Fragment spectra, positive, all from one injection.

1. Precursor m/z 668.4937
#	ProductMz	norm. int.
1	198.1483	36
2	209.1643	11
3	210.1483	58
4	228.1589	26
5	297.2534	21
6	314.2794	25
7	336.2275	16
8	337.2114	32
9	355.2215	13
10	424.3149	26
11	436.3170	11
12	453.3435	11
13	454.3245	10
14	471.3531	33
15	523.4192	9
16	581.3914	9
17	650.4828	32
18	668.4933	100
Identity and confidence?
Likely formula C35H65N5O7 ([M+H]+, ion C35H66N5O7+). Class: Fatty Acyls. Estimated probability 0.93. Observed at 6.5 min.
Assigned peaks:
- 668.4933: precursor
- 581.3914: C30H53N4O7+ (loss of C5H13N)
- 471.3531: C24H47N4O5+ (loss of C11H19NO2)
- 454.3245: C19H44N5O7+
- 453.3435: C24H45N4O4+
- 436.3170: C24H42N3O4+
- 355.2215: C16H29N5O4+•
- 337.2114: C18H29N2O4+
- 336.2275: C18H30N3O3+
- 314.2794: C17H36N3O2+
- 297.2534: C17H33N2O2+
- 228.1589: C12H22NO3+
- 210.1483: C12H20NO2+
- 209.1643: C12H21N2O+
- 198.1483: C11H20NO2+

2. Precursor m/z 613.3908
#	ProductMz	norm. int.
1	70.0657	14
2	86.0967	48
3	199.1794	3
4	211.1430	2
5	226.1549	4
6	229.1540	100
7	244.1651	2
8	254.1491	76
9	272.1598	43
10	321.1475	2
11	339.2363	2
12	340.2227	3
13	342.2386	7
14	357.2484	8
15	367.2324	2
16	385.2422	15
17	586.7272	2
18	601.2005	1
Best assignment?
Likely formula C29H52N6O8 ([M+H]+, ion C29H53N6O8+). Estimated probability 0.98. Observed at 5.8 min.
Assigned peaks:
- 342.2386: C17H32N3O4+
- 272.1598: C12H22N3O4+
- 229.1540: C11H21N2O3+
- 86.0967: C5H12N+
- 70.0657: C4H8N+

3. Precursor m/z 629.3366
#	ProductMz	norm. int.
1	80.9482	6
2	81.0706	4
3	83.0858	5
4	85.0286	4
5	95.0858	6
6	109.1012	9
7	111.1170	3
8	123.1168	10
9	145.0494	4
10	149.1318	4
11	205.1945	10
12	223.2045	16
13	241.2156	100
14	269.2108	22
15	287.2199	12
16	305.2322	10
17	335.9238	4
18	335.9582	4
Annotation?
Ion formula C28H53O15+; adduct and structure open. Another ion of the same compound would help confirm this. Estimated probability 0.97. Observed at 6.5 min.
Assigned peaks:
- 305.2322: C16H33O5+
- 269.2108: C16H29O3+
- 241.2156: C15H29O2+
- 205.1945: C15H25+
- 123.1168: C9H15+
- 109.1012: C8H13+
- 95.0858: C7H11+
- 85.0286: C4H5O2+
- 83.0858: C6H11+
- 81.0706: C6H9+

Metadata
Organism: Microcystis aeruginosa
Acquired on: Orbitrap Fusion
Study design: Cobalamin chemotyping of cyanobacterial cultures: Microcystis aeruginosa strains PCC7806 and PCC9806 are analysed for cobalamin (vitamin B12) and related corrinoids. Spirulina and a vitamin B12 standard are included for comparison.
Material: cyanobacterial culture
Strain: PCC7806
Data set: Microcystis cobalamin chemotyping
